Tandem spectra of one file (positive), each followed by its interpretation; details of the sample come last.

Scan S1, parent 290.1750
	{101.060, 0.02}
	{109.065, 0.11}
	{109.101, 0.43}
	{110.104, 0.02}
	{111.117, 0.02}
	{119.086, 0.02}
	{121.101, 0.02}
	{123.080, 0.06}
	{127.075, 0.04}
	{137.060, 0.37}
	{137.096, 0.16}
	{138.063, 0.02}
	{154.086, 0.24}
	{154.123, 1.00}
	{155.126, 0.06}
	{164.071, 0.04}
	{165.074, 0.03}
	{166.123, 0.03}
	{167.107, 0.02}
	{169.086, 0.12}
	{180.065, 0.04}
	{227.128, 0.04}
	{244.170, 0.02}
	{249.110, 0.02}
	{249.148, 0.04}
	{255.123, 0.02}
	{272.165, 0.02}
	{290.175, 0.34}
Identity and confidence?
Ion formula C17H24NO3+; adduct and structure open. Estimated probability 0.99. Elutes at 268 s.
Annotated peaks: 109.065: C7H9O+; 109.101: C8H13+; 123.080: C8H11O+; 137.060: C8H9O2+; 137.096: C9H13O+; 154.086: C8H12NO2+; 154.123: C9H16NO+; 169.086: C9H13O3+; 249.148: C15H21O3+ (loss of C2H3N); 290.175: C17H24NO3+ precursor

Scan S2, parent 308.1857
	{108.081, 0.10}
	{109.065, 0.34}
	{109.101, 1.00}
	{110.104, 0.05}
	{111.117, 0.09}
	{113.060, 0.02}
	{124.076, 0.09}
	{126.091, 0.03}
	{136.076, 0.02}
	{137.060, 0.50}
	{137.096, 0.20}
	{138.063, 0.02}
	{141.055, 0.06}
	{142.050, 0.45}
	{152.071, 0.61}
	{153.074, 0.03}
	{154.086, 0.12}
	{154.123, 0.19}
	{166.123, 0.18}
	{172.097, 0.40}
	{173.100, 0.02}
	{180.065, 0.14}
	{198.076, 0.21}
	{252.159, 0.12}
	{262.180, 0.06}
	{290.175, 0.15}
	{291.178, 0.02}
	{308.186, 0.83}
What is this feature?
Ion formula C17H26NO4+; adduct and structure open. Estimated probability 1.00. Elutes at 269 s.
Annotated peaks: 108.081: C7H10N+; 109.065: C7H9O+; 109.101: C8H13+; 111.117: C8H15+; 124.076: C7H10NO+; 137.060: C8H9O2+; 137.096: C9H13O+; 141.055: C7H9O3+; 142.050: C6H8NO3+; 152.071: C8H10NO2+; 154.086: C8H12NO2+; 154.123: C9H16NO+; 166.123: C10H16NO+; 172.097: C8H14NO3+; 180.065: C9H10NO3+; 198.076: C9H12NO4+; 252.159: C14H22NO3+ (loss of C3H4O); 262.180: C16H24NO2+ (loss of CH2O2); 290.175: C17H24NO3+ (loss of H2O); 308.186: C17H26NO4+ precursor

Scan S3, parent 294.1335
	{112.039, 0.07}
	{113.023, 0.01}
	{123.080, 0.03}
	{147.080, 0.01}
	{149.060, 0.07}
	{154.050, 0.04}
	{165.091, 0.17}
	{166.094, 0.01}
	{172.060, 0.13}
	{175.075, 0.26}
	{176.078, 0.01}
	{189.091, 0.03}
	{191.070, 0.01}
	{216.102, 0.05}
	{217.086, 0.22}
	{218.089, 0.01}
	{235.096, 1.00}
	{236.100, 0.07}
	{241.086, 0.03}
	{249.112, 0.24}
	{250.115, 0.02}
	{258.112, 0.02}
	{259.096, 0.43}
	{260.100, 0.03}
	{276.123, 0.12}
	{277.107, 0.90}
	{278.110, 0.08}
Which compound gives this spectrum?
Ion formula C15H20NO5+; adduct and structure open. Estimated probability 1.00. Elutes at 270 s.
Annotated peaks: 112.039: C5H6NO2+; 149.060: C9H9O2+; 154.050: C7H8NO3+; 165.091: C10H13O2+; 172.060: C7H10NO4+; 175.075: C11H11O2+; 216.102: C13H14NO2+ (loss of C2H6O3); 217.086: C13H13O3+ (loss of C2H7NO2); 235.096: C13H15O4+ (loss of C2H5NO); 249.112: C14H17O4+ (loss of CH3NO); 259.096: C15H15O4+ (loss of H2O + NH3); 276.123: C15H18NO4+ (loss of H2O); 277.107: C15H17O5+ (loss of NH3)

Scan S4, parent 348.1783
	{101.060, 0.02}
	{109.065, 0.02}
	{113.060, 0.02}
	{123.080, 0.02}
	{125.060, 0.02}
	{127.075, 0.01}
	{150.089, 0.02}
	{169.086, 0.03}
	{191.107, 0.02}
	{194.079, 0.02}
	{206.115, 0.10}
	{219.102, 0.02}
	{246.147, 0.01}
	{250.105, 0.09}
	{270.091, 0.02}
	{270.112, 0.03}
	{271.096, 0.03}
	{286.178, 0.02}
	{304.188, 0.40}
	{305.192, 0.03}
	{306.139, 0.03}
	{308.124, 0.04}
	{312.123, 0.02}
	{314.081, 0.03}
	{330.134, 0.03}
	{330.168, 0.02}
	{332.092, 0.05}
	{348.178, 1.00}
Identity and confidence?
C17H27NNaO5+; most likely C17H27NO5 as [M+Na]+. No structure assigned. Estimated probability 0.94. Elutes at 270 s.
Annotated peaks: 101.060: C5H9O2+; 109.065: C7H9O+; 113.060: C6H9O2+; 123.080: C8H11O+; 125.060: C7H9O2+; 150.089: C7H13NNaO+; 169.086: C9H13O3+; 191.107: C12H15O2+; 194.079: C8H13NNaO3+; 206.115: C10H17NNaO2+; 219.102: C13H15O3+; 250.105: C11H17NNaO4+ (loss of C6H10O); 286.178: C16H25NNaO2+ (loss of CH2O3); 304.188: C16H27NNaO3+ (loss of CO2); 330.168: C17H25NNaO4+ (loss of H2O); 348.178: C17H27NNaO5+ precursor

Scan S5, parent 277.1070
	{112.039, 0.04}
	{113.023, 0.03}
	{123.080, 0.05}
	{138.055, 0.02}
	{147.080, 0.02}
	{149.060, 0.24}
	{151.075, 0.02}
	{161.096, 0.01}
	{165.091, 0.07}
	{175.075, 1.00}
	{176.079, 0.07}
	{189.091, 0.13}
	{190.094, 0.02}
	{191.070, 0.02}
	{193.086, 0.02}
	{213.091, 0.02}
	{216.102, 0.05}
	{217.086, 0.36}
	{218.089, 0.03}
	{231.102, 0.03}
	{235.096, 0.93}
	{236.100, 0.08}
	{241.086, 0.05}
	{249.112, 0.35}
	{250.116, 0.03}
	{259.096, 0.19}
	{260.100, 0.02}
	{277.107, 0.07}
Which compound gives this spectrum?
Ion formula C15H17O5+; adduct and structure open. Estimated probability 1.00. Elutes at 270 s.
Annotated peaks: 123.080: C8H11O+; 149.060: C9H9O2+; 165.091: C10H13O2+; 175.075: C11H11O2+; 189.091: C12H13O2+ (loss of C3H4O3); 217.086: C13H13O3+ (loss of C2H4O2); 235.096: C13H15O4+ (loss of C2H2O); 241.086: C15H13O3+ (loss of 2 H2O); 249.112: C14H17O4+ (loss of CO); 259.096: C15H15O4+ (loss of H2O); 277.107: C15H17O5+ precursor

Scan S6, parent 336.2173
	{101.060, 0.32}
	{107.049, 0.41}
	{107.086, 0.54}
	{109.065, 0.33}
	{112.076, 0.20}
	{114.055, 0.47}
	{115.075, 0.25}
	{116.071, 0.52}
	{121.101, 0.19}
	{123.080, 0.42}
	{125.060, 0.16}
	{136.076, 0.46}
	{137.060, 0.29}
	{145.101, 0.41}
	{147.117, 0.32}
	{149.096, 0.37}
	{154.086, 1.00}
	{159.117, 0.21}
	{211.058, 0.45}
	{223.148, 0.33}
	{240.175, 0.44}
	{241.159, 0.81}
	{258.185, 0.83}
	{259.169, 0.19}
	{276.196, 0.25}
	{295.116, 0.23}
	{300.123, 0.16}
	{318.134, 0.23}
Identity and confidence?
C19H30NO4+; most likely C19H29NO4 as [M+H]+. No structure assigned. Estimated probability 0.84. Elutes at 271 s.
Annotated peaks: 101.060: C5H9O2+; 107.049: C7H7O+; 107.086: C8H11+; 109.065: C7H9O+; 112.076: C6H10NO+; 114.055: C5H8NO2+; 115.075: C6H11O2+; 116.071: C5H10NO2+; 121.101: C9H13+; 123.080: C8H11O+; 125.060: C7H9O2+; 136.076: C8H10NO+; 137.060: C8H9O2+; 145.101: C11H13+; 147.117: C11H15+; 149.096: C10H13O+; 154.086: C8H12NO2+; 159.117: C12H15+; 223.148: C17H19+; 240.175: C17H22N+ (loss of C2H8O4); 241.159: C17H21O+ (loss of C2H9NO3); 258.185: C17H24NO+ (loss of C2H6O3); 259.169: C17H23O2+ (loss of C2H7NO2); 276.196: C17H26NO2+ (loss of C2H4O2)

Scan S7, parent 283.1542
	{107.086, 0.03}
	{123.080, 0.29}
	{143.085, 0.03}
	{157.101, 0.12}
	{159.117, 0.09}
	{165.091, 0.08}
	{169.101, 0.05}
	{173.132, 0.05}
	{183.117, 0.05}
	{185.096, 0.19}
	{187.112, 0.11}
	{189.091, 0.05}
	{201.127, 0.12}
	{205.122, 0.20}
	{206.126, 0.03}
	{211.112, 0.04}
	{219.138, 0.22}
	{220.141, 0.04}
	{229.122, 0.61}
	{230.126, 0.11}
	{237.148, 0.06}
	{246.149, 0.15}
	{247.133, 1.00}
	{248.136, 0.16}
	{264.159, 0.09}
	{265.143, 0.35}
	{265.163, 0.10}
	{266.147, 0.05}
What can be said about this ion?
Ion formula C15H23O5+; adduct and structure open. Estimated probability 1.00. Elutes at 272 s.
Annotated peaks: 123.080: C8H11O+; 157.101: C12H13+; 159.117: C12H15+; 165.091: C10H13O2+; 169.101: C13H13+; 173.132: C13H17+; 183.117: C14H15+; 185.096: C13H13O+ (loss of C2H10O4); 187.112: C13H15O+ (loss of C2H8O4); 189.091: C12H13O2+ (loss of C3H10O3); 201.127: C14H17O+ (loss of CH6O4); 205.122: C13H17O2+ (loss of C2H6O3); 211.112: C15H15O+ (loss of H8O4); 219.138: C14H19O2+ (loss of CH2O2 + H2O); 229.122: C15H17O2+ (loss of 3 H2O); 237.148: C14H21O3+ (loss of CH2O2); 247.133: C15H19O3+ (loss of 2 H2O); 265.143: C15H21O4+ (loss of H2O)

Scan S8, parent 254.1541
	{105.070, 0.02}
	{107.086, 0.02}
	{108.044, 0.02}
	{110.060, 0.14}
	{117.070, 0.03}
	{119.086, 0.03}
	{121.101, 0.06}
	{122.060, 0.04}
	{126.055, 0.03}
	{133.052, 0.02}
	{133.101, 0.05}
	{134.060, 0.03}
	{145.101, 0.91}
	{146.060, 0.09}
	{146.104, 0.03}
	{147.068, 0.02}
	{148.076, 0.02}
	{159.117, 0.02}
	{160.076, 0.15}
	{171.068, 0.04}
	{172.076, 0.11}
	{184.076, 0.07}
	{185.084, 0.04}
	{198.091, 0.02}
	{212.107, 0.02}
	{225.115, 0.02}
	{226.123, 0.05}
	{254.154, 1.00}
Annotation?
Ion formula C17H20NO+; adduct and structure open. Estimated probability 0.99. Elutes at 272 s.
Annotated peaks: 110.060: C6H8NO+; 121.101: C9H13+; 122.060: C7H8NO+; 133.101: C10H13+; 145.101: C11H13+; 146.060: C9H8NO+; 160.076: C10H10NO+ (loss of C7H10); 172.076: C11H10NO+ (loss of C6H10); 184.076: C12H10NO+ (loss of C5H10); 226.123: C15H16NO+ (loss of C2H4); 254.154: C17H20NO+ precursor

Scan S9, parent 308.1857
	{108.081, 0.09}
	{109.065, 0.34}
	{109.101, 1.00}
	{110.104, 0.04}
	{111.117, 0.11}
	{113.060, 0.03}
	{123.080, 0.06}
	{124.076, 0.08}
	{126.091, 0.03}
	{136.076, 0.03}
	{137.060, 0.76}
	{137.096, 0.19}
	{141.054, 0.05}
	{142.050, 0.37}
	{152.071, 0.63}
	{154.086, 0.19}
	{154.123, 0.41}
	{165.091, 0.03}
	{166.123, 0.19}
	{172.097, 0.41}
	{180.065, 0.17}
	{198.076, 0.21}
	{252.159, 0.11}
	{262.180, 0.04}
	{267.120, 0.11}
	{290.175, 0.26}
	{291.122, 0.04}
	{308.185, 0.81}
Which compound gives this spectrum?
Ion formula C17H26NO4+; adduct and structure open. Estimated probability 1.00. Elutes at 275 s.
Annotated peaks: 108.081: C7H10N+; 109.065: C7H9O+; 109.101: C8H13+; 111.117: C8H15+; 123.080: C8H11O+; 124.076: C7H10NO+; 137.060: C8H9O2+; 137.096: C9H13O+; 141.054: C7H9O3+; 142.050: C6H8NO3+; 152.071: C8H10NO2+; 154.086: C8H12NO2+; 154.123: C9H16NO+; 166.123: C10H16NO+; 172.097: C8H14NO3+; 180.065: C9H10NO3+; 198.076: C9H12NO4+; 252.159: C14H22NO3+ (loss of C3H4O); 262.180: C16H24NO2+ (loss of CH2O2); 290.175: C17H24NO3+ (loss of H2O); 308.185: C17H26NO4+ precursor
Possible structures for C17H27NO5 [M+H-H2O]+ (probability): Alpiniamide C, CCC=C(C)C(O)C(C)C(=O)NCC(=O)C(C)=CC(C)C(=O)O: 0.11; other: 0.89

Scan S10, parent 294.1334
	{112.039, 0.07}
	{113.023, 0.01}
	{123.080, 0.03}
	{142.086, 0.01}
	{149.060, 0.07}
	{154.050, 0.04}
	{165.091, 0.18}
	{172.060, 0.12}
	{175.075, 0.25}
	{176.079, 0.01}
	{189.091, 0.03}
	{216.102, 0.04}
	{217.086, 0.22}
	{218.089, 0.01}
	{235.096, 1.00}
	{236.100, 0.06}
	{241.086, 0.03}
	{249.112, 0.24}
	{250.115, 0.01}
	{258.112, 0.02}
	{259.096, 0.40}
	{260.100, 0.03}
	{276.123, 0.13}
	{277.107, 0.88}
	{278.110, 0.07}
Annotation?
Ion formula C15H20NO5+; adduct and structure open. Estimated probability 1.00. Elutes at 275 s.
Annotated peaks: 112.039: C5H6NO2+; 149.060: C9H9O2+; 165.091: C10H13O2+; 172.060: C7H10NO4+; 175.075: C11H11O2+; 216.102: C13H14NO2+ (loss of C2H6O3); 217.086: C13H13O3+ (loss of C2H7NO2); 235.096: C13H15O4+ (loss of C2H5NO); 249.112: C14H17O4+ (loss of CH3NO); 259.096: C15H15O4+ (loss of H2O + NH3); 276.123: C15H18NO4+ (loss of H2O); 277.107: C15H17O5+ (loss of NH3)

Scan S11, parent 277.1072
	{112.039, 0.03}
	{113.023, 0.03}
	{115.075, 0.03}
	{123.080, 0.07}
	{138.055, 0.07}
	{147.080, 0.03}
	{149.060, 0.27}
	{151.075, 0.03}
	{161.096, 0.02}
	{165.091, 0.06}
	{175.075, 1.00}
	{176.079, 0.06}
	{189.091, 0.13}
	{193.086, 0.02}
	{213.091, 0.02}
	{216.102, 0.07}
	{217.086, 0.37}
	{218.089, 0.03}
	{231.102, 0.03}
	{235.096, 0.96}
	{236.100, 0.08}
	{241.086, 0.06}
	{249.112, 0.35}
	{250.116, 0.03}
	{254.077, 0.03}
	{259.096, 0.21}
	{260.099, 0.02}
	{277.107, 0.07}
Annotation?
Ion formula C15H17O5+; adduct and structure open. Estimated probability 1.00. Elutes at 276 s.
Annotated peaks: 123.080: C8H11O+; 149.060: C9H9O2+; 165.091: C10H13O2+; 175.075: C11H11O2+; 189.091: C12H13O2+ (loss of C3H4O3); 217.086: C13H13O3+ (loss of C2H4O2); 235.096: C13H15O4+ (loss of C2H2O); 241.086: C15H13O3+ (loss of 2 H2O); 249.112: C14H17O4+ (loss of CO); 259.096: C15H15O4+ (loss of H2O); 277.107: C15H17O5+ precursor

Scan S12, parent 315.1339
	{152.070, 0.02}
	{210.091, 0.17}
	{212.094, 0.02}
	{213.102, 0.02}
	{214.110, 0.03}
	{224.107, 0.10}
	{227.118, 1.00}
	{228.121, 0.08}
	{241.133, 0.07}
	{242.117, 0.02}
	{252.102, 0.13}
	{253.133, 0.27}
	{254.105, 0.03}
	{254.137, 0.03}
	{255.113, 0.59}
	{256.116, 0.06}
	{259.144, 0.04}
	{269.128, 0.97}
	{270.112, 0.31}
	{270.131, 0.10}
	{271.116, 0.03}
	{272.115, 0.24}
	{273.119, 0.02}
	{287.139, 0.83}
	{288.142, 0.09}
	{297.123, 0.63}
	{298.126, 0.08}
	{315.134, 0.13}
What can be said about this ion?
C17H19N2O4+; most likely C17H18N2O4 as [M+H]+. No structure assigned. Estimated probability 0.96. Elutes at 277 s.
Annotated peaks: 210.091: C14H12NO+; 224.107: C15H14NO+ (loss of C2H5NO3); 227.118: C14H15N2O+ (loss of C3H4O3); 241.133: C15H17N2O+ (loss of C2H2O3); 252.102: C16H14NO2+ (loss of CH5NO2); 253.133: C16H17N2O+ (loss of CH2O3); 255.113: C15H15N2O2+ (loss of C2H4O2); 269.128: C16H17N2O2+ (loss of CH2O2); 270.112: C16H16NO3+ (loss of CH3NO); 272.115: C15H16N2O3+•; 287.139: C16H19N2O3+ (loss of CO); 297.123: C17H17N2O3+ (loss of H2O); 315.134: C17H19N2O4+ precursor
Possible structures for C17H18N2O4 [M+H]+ (probability): C=CC1=C(C)C(=O)NC1=Cc1[nH]c(C=O)c(CCC(=O)O)c1C: 0.18; C=CC1=C(C)C(=Cc2[nH]c(C=O)c(CCC(=O)O)c2C)NC1=O: 0.09; other: 0.73

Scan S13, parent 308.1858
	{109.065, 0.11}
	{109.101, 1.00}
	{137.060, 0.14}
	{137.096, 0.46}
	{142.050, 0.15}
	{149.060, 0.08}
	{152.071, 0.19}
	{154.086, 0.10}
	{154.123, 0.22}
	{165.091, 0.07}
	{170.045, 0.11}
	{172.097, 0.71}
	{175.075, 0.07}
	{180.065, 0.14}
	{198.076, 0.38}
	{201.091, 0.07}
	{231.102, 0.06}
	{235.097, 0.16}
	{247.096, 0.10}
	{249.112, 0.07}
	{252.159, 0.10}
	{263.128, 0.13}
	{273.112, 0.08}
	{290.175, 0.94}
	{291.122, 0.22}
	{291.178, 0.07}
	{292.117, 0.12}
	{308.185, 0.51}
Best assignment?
Ion formula C17H26NO4+; adduct and structure open. Estimated probability 1.00. Elutes at 280 s.
Annotated peaks: 109.065: C7H9O+; 109.101: C8H13+; 137.060: C8H9O2+; 137.096: C9H13O+; 142.050: C6H8NO3+; 149.060: C9H9O2+; 152.071: C8H10NO2+; 154.086: C8H12NO2+; 154.123: C9H16NO+; 165.091: C10H13O2+; 170.045: C7H8NO4+; 172.097: C8H14NO3+; 175.075: C11H11O2+; 180.065: C9H10NO3+; 198.076: C9H12NO4+; 231.102: C14H15O3+ (loss of C3H11NO); 235.097: C13H15O4+ (loss of C4H11N); 249.112: C14H17O4+ (loss of C3H9N); 252.159: C14H22NO3+ (loss of C3H4O); 263.128: C15H19O4+ (loss of C2H7N); 290.175: C17H24NO3+ (loss of H2O); 308.185: C17H26NO4+ precursor

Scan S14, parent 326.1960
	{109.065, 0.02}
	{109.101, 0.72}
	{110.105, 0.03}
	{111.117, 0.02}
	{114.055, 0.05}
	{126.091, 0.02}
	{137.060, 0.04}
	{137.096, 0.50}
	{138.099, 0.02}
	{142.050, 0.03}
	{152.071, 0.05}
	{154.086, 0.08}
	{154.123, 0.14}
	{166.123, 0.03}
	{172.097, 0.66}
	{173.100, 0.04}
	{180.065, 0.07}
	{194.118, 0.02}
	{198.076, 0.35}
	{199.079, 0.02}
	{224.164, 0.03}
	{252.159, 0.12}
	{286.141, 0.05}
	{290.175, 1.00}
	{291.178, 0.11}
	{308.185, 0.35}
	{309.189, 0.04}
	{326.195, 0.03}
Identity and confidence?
Ion formula C17H28NO5+; adduct and structure open. Estimated probability 1.00. Elutes at 282 s.
Annotated peaks: 109.101: C8H13+; 114.055: C5H8NO2+; 137.060: C8H9O2+; 137.096: C9H13O+; 152.071: C8H10NO2+; 154.086: C8H12NO2+; 154.123: C9H16NO+; 172.097: C8H14NO3+; 180.065: C9H10NO3+; 198.076: C9H12NO4+; 252.159: C14H22NO3+ (loss of C3H6O2); 290.175: C17H24NO3+ (loss of 2 H2O); 308.185: C17H26NO4+ (loss of H2O); 326.195: C17H28NO5+ precursor

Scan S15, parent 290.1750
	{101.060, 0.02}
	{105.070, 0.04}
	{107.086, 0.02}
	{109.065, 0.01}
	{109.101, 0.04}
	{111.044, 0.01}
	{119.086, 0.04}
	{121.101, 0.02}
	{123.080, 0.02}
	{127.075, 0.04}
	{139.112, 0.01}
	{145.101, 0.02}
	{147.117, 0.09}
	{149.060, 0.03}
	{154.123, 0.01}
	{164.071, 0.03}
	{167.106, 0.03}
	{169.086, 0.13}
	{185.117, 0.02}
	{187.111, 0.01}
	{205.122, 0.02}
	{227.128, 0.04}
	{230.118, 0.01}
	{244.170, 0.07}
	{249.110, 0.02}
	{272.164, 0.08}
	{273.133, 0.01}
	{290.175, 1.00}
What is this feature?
Ion formula C17H24NO3+; adduct and structure open. Estimated probability 0.99. Elutes at 282 s.
Annotated peaks: 101.060: C5H9O2+; 105.070: C8H9+; 107.086: C8H11+; 109.065: C7H9O+; 109.101: C8H13+; 111.044: C6H7O2+; 119.086: C9H11+; 121.101: C9H13+; 123.080: C8H11O+; 127.075: C7H11O2+; 139.112: C9H15O+; 145.101: C11H13+; 147.117: C11H15+; 149.060: C9H9O2+; 154.123: C9H16NO+; 164.071: C9H10NO2+; 167.106: C10H15O2+; 169.086: C9H13O3+; 185.117: C10H17O3+; 187.111: C13H15O+; 205.122: C13H17O2+ (loss of C4H7NO); 230.118: C14H16NO2+ (loss of C3H8O); 244.170: C16H22NO+ (loss of CH2O2); 272.164: C17H22NO2+ (loss of H2O); 290.175: C17H24NO3+ precursor

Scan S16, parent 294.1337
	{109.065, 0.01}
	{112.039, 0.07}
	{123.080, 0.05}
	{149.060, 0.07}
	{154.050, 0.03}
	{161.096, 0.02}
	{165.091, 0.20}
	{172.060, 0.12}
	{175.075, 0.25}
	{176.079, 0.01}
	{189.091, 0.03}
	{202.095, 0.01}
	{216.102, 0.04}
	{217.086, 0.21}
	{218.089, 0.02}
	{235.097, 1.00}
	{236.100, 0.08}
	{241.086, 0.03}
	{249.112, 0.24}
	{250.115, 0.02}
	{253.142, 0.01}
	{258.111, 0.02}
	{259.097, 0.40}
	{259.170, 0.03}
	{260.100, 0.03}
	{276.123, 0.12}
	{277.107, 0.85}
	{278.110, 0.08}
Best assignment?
Ion formula C15H20NO5+; adduct and structure open. Estimated probability 1.00. Elutes at 284 s.
Annotated peaks: 112.039: C5H6NO2+; 123.080: C8H11O+; 149.060: C9H9O2+; 165.091: C10H13O2+; 172.060: C7H10NO4+; 175.075: C11H11O2+; 216.102: C13H14NO2+ (loss of C2H6O3); 217.086: C13H13O3+ (loss of C2H7NO2); 235.097: C13H15O4+ (loss of C2H5NO); 249.112: C14H17O4+ (loss of CH3NO); 259.097: C15H15O4+ (loss of H2O + NH3); 276.123: C15H18NO4+ (loss of H2O); 277.107: C15H17O5+ (loss of NH3)

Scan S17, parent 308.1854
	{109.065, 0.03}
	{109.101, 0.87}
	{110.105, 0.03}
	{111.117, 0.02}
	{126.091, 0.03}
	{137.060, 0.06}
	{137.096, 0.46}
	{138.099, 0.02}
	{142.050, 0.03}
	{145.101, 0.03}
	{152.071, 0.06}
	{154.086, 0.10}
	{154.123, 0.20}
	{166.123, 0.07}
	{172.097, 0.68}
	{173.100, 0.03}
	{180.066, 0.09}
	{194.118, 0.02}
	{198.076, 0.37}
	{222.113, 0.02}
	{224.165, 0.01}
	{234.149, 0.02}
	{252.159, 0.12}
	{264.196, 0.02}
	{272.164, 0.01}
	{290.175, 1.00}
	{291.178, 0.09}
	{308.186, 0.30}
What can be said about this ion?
Ion formula C17H26NO4+; adduct and structure open. Estimated probability 1.00. Elutes at 286 s.
Annotated peaks: 109.101: C8H13+; 137.060: C8H9O2+; 137.096: C9H13O+; 152.071: C8H10NO2+; 154.086: C8H12NO2+; 154.123: C9H16NO+; 166.123: C10H16NO+; 172.097: C8H14NO3+; 180.066: C9H10NO3+; 198.076: C9H12NO4+; 252.159: C14H22NO3+ (loss of C3H4O); 290.175: C17H24NO3+ (loss of H2O); 308.186: C17H26NO4+ precursor

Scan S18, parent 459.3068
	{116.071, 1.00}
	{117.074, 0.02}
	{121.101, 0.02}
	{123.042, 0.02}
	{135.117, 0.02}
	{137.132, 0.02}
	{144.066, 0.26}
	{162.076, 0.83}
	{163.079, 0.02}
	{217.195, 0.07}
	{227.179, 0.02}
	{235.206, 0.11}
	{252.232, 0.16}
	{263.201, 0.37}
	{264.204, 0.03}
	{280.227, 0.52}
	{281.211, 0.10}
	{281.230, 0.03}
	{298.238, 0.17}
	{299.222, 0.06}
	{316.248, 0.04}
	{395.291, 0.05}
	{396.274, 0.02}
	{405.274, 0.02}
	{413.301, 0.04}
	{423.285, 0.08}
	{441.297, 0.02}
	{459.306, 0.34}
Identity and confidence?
C23H43N2O7+; most likely C23H42N2O7 as [M+H]+. No structure assigned. Estimated probability 0.97. Elutes at 287 s.
Annotated peaks: 116.071: C5H10NO2+; 144.066: C6H10NO3+; 162.076: C6H12NO4+; 217.195: C16H25+; 235.206: C16H27O+; 252.232: C16H30NO+; 263.201: C17H27O2+; 280.227: C17H30NO2+; 281.211: C17H29O3+; 298.238: C17H32NO3+; 299.222: C17H31O4+; 395.291: C22H39N2O4+ (loss of CH2O2 + H2O); 413.301: C22H41N2O5+ (loss of CH2O2); 423.285: C23H39N2O5+ (loss of 2 H2O); 459.306: C23H43N2O7+ precursor

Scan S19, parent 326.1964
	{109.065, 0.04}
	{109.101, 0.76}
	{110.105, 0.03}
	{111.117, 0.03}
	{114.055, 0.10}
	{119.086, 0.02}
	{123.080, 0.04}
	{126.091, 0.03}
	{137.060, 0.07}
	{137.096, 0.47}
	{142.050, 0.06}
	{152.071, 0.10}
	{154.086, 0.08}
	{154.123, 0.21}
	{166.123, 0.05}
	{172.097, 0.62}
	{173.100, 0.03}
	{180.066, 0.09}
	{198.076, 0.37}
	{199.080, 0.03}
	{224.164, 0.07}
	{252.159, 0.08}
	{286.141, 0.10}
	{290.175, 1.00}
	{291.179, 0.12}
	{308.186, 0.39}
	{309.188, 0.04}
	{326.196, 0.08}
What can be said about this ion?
Ion formula C17H28NO5+; adduct and structure open. Estimated probability 1.00. Elutes at 287 s.
Annotated peaks: 109.101: C8H13+; 114.055: C5H8NO2+; 137.060: C8H9O2+; 137.096: C9H13O+; 142.050: C6H8NO3+; 152.071: C8H10NO2+; 154.086: C8H12NO2+; 154.123: C9H16NO+; 166.123: C10H16NO+; 172.097: C8H14NO3+; 180.066: C9H10NO3+; 198.076: C9H12NO4+; 224.164: C13H22NO2+; 252.159: C14H22NO3+ (loss of C3H6O2); 290.175: C17H24NO3+ (loss of 2 H2O); 308.186: C17H26NO4+ (loss of H2O); 326.196: C17H28NO5+ precursor

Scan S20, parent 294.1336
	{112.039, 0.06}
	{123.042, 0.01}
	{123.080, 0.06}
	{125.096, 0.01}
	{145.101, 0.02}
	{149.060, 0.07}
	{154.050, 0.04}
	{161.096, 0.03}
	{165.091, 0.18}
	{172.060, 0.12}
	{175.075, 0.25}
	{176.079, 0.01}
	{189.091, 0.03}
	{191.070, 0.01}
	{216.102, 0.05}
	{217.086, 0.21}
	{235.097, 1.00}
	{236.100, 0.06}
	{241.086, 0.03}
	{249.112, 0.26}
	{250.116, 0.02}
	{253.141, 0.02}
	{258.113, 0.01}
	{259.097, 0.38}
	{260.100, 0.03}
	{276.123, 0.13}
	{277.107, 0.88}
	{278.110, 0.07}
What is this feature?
Ion formula C15H20NO5+; adduct and structure open. Estimated probability 1.00. Elutes at 289 s.
Annotated peaks: 112.039: C5H6NO2+; 123.080: C8H11O+; 149.060: C9H9O2+; 165.091: C10H13O2+; 172.060: C7H10NO4+; 175.075: C11H11O2+; 216.102: C13H14NO2+ (loss of C2H6O3); 217.086: C13H13O3+ (loss of C2H7NO2); 235.097: C13H15O4+ (loss of C2H5NO); 249.112: C14H17O4+ (loss of CH3NO); 259.097: C15H15O4+ (loss of H2O + NH3); 276.123: C15H18NO4+ (loss of H2O); 277.107: C15H17O5+ (loss of NH3)

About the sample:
Sample origin: Streptomyces sp.
Instrument: Q Exactive
Study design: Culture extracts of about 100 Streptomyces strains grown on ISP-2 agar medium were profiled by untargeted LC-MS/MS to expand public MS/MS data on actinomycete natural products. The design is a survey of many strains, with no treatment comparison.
Preparation in this study: Strains grown 14 days at 28 C on solid ISP-2 in 96-deep-well plates, extracted with methanol by sonication, dried, redissolved in 50% methanol. Kinetex C18 UHPLC, Q Exactive, positive mode DDA.
Method: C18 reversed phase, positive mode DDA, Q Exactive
Medium: ISP-2 agar
Time: 14 days
Material: culture extract
Extract: methanol
Project: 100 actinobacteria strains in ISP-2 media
